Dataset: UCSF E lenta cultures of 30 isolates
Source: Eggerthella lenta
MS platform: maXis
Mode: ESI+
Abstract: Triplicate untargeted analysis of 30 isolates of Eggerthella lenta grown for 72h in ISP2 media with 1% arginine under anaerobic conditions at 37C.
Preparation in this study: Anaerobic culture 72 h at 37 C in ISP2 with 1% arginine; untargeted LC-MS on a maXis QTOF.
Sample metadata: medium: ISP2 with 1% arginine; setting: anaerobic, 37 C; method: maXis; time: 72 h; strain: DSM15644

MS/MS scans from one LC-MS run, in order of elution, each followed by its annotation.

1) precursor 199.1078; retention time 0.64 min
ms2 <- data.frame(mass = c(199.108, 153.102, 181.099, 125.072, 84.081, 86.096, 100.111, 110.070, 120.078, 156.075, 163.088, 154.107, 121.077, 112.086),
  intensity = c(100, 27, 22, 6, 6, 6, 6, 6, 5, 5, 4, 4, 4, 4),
  label = c("C9H15N2O3+ (precursor)", "C8H13N2O+", NA, "C6H9N2O+", "C5H10N+", "C5H12N+", NA, NA, NA, NA, "C9H11N2O+", NA, "C7H9N2+", NA))
Annotation: Ion formula C9H15N2O3+; adduct and structure open.

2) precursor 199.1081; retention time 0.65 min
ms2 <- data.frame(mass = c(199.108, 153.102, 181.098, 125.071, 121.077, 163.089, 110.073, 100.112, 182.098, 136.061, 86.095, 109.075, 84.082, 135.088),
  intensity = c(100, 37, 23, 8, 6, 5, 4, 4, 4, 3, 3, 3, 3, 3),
  label = c("C9H15N2O3+ (precursor)", "C8H13N2O+", "C9H13N2O2+", "C6H9N2O+", NA, NA, NA, "C6H14N+", NA, NA, NA, NA, NA, NA))
Annotation: Ion formula C9H15N2O3+; adduct and structure open.

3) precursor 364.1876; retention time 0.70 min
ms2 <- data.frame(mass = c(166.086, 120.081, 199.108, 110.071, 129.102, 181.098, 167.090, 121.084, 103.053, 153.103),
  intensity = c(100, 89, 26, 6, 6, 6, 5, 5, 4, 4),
  label = c("C9H12NO2+", "C8H10N+", "C9H15N2O3+", "C5H8N3+", "C6H13N2O+", "C9H13N2O2+", NA, NA, NA, "C8H13N2O+"))
Annotation: Ion C18H26N3O5+, likely [M+H]+ of C18H25N3O5; structure open.

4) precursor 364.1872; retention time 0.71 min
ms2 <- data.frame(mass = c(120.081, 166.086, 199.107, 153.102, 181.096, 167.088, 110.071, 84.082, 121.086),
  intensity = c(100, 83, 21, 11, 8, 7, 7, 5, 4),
  label = c("C8H10N+", "C9H12NO2+", "C9H15N2O3+", "C8H13N2O+", NA, NA, "C5H8N3+", "C5H10N+", NA))
Annotation: Ion C18H26N3O5+, likely [M+H]+ of C18H25N3O5; structure open.

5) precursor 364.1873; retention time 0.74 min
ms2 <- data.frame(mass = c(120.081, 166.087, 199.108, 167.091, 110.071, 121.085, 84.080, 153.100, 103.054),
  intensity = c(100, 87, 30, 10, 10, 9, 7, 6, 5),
  label = c("C8H10N+", "C9H12NO2+", "C9H15N2O3+", NA, "C5H8N3+", NA, "C5H10N+", NA, "C8H7+"))
Annotation: Ion C18H26N3O5+, likely [M+H]+ of C18H25N3O5; structure open.

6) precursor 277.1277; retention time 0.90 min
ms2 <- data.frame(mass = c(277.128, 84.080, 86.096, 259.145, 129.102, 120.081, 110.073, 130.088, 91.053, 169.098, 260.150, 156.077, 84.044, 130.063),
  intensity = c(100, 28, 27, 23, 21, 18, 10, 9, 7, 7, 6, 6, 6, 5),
  label = c("C11H18N4NaO3+ (precursor)", "C5H10N+", "C5H12N+", NA, "C6H13N2O+", "C8H10N+", NA, NA, NA, "C8H13N2O2+", NA, "C6H10N3O2+", "C4H6NO+", "C7H9NNa+"))
Annotation: Ion formula C11H18N4NaO3+; adduct and structure open. This ion alone may not settle the call.

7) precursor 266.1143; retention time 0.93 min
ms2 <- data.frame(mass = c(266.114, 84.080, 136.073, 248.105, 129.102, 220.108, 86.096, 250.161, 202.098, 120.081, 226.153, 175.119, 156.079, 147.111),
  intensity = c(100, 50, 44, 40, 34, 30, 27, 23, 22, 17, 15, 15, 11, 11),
  label = c("C12H16N3O4+ (precursor)", "C5H10N+", NA, "C12H14N3O3+", "C6H13N2O+", "C11H14N3O2+", "C5H12N+", NA, "C11H12N3O+", "C8H10N+", NA, NA, NA, NA))
Annotation: Tentative composition C12H16N3O4+.

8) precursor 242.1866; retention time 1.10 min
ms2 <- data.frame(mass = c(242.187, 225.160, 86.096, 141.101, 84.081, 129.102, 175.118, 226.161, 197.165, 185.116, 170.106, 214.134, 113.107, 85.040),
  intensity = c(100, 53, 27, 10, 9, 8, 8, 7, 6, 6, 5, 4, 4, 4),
  label = c("C12H24N3O2+ (precursor)", "C12H21N2O2+", "C5H12N+", "C7H13N2O+", "C5H10N+", "C6H13N2O+", NA, NA, "C11H21N2O+", NA, NA, NA, "C6H13N2+", "C3H5N2O+"))
Annotation: Ion C12H24N3O2+, likely [M+H]+ of C12H23N3O2; structure open.
Ranked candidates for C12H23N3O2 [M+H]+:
- 3-(4-aminobutyl)-6-(2-methylpropyl)piperazine-2,5-dione, CC(C)CC1NC(=O)C(CCCCN)NC1=O (0.40)
- 3-(4-aminobutyl)-6-[(2S)-butan-2-yl]piperazine-2,5-dione, CCC(C)C1NC(=O)C(CCCCN)NC1=O (in silico) (0.10)
- not listed (0.50)

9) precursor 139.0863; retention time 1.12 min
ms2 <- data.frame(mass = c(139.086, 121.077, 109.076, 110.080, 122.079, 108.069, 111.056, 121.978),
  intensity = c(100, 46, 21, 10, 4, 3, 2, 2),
  label = c("C7H11N2O+ (precursor)", "C7H9N2+", "C6H9N2+", NA, NA, NA, "C5H7N2O+", NA))
Annotation: Ion C7H11N2O+, likely [M+H]+ of C7H10N2O; structure open.
Ranked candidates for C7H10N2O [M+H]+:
- 2-(3-methylpyrazin-2-yl)ethanol, Cc1nccnc1CCO (0.30)
- 2-(6-methylpyrazin-2-yl)ethanol, Cc1cncc(CCO)n1 (0.21)
- 2-(5-methylpyrazin-2-yl)ethanol, Cc1cnc(CCO)cn1 (0.05)
- 3-(2-methyl-1H-imidazol-5-yl)prop-2-en-1-ol, Cc1ncc(C=CCO)[nH]1 (0.03)
- not listed (0.41)

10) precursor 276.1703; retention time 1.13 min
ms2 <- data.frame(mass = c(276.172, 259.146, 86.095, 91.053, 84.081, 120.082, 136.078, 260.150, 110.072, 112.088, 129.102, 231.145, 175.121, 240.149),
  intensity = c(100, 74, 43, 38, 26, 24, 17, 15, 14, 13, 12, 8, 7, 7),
  label = c("C15H22N3O2+ (precursor)", "C15H19N2O2+", NA, "C7H7+", "C5H10N+", "C8H10N+", NA, NA, "C5H8N3+", "C5H10N3+", "C6H13N2O+", NA, NA, "C15H18N3+"))
Annotation: Ion formula C15H22N3O2+; adduct and structure open. Class: Carboxylic acids and derivatives.
Ranked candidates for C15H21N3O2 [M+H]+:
- 3-(4-aminobutyl)-6-benzylpiperazine-2,5-dione, NCCCCC1NC(=O)C(Cc2ccccc2)NC1=O (0.41)
- not listed (0.59)

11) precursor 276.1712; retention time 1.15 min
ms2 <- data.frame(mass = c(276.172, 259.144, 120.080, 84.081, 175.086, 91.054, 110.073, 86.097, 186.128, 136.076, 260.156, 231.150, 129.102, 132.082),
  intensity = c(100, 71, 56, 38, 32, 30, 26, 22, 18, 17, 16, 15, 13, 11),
  label = c("C15H22N3O2+ (precursor)", "C15H19N2O2+", "C8H10N+", "C5H10N+", "C10H11N2O+", "C7H7+", NA, "C5H12N+", "C13H16N+", "C8H10NO+", NA, "C14H19N2O+", "C6H13N2O+", "C9H10N+"))
Annotation: Ion formula C15H22N3O2+; adduct and structure open.
Ranked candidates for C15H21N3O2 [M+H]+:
- 3-(4-aminobutyl)-6-benzylpiperazine-2,5-dione, NCCCCC1NC(=O)C(Cc2ccccc2)NC1=O (0.41)
- not listed (0.59)

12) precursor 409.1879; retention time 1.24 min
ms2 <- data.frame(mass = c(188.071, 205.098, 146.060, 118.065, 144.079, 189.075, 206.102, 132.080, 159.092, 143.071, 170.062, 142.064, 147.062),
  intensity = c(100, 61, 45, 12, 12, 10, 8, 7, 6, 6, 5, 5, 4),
  label = c("C11H10NO2+", "C11H13N2O2+", "C9H8NO+", "C8H8N+", NA, NA, NA, "C9H10N+", "C10H11N2+", "C7H11O3+", NA, NA, NA))
Annotation: Ion formula C22H25N4O4+; adduct and structure open. Class: Indoles and derivatives.

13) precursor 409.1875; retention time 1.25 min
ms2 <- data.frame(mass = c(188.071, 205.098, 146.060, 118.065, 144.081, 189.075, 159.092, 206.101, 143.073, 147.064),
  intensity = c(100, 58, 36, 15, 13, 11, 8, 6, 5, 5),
  label = c("C11H10NO2+", "C11H13N2O2+", "C9H8NO+", "C8H8N+", "C10H10N+", NA, "C10H11N2+", NA, NA, NA))
Annotation: Ion formula C22H25N4O4+; adduct and structure open.

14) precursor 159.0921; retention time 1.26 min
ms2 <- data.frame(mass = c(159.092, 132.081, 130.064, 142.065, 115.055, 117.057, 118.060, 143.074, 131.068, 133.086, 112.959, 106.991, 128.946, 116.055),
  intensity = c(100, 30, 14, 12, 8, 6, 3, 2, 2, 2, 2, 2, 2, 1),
  label = c("C10H11N2+ (precursor)", "C9H10N+", NA, "C10H8N+", "C9H7+", "C8H7N+•", NA, NA, NA, NA, NA, NA, NA, NA))
Annotation: Ion C10H11N2+, likely [M+H]+ of C10H10N2; structure open.
Ranked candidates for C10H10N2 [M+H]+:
- 1,2,3,4-tetrahydropyrrolo[2,3-b]indole, c1ccc2c3c([nH]c2c1)NCC3 (0.39)
- 3-(aziridin-2-yl)-1H-indole, c1ccc2c(C3CN3)c[nH]c2c1 (0.10)
- 2-(1H-indol-3-yl)ethanimine, N=CCc1c[nH]c2ccccc12 (0.06)
- not listed (0.45)

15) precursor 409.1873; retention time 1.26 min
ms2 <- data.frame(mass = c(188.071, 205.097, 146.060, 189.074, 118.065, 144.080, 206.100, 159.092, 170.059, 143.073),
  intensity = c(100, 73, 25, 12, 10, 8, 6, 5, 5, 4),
  label = c("C11H10NO2+", "C11H13N2O2+", "C9H8NO+", NA, "C8H8N+", NA, NA, "C10H11N2+", "C11H8NO+", NA))
Annotation: Ion formula C22H25N4O4+; adduct and structure open.

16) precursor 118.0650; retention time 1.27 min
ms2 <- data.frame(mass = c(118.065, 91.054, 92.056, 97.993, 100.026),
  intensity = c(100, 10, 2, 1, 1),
  label = c("C8H8N+ (precursor)", "C7H7+", NA, NA, NA))
Annotation: Ion formula C8H8N+; adduct and structure open.

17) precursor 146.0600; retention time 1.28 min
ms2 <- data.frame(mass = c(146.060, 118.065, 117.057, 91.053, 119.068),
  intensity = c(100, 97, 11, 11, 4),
  label = c("C9H8NO+ (precursor)", "C8H8N+", "C8H7N+•", NA, NA))
Annotation: Ion formula C9H8NO+; adduct and structure open.

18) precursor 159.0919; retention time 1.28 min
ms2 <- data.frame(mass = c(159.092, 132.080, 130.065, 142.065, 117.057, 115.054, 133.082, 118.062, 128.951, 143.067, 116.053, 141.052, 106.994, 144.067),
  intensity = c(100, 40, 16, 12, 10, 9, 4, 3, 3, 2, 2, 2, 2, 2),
  label = c("C10H11N2+ (precursor)", "C9H10N+", "C9H8N+", "C10H8N+", "C8H7N+•", "C9H7+", NA, NA, NA, NA, NA, NA, NA, NA))
Annotation: Ion C10H11N2+, likely [M+H]+ of C10H10N2; structure open. Class: Indoles and derivatives.
Ranked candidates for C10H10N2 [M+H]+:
- 1,2,3,4-tetrahydropyrrolo[2,3-b]indole, c1ccc2c3c([nH]c2c1)NCC3 (0.39)
- 3-(aziridin-2-yl)-1H-indole, c1ccc2c(C3CN3)c[nH]c2c1 (0.10)
- 2-(1H-indol-3-yl)ethanimine, N=CCc1c[nH]c2ccccc12 (0.06)
- not listed (0.45)

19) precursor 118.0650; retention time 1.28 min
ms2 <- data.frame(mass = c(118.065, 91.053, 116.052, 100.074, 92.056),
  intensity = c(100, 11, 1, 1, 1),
  label = c("C8H8N+ (precursor)", "C7H7+", NA, NA, NA))
Annotation: Ion formula C8H8N+; adduct and structure open.

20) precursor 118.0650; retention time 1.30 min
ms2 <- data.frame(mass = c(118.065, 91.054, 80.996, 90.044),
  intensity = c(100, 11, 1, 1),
  label = c("C8H8N+ (precursor)", "C7H7+", NA, NA))
Annotation: Ion formula C8H8N+; adduct and structure open.
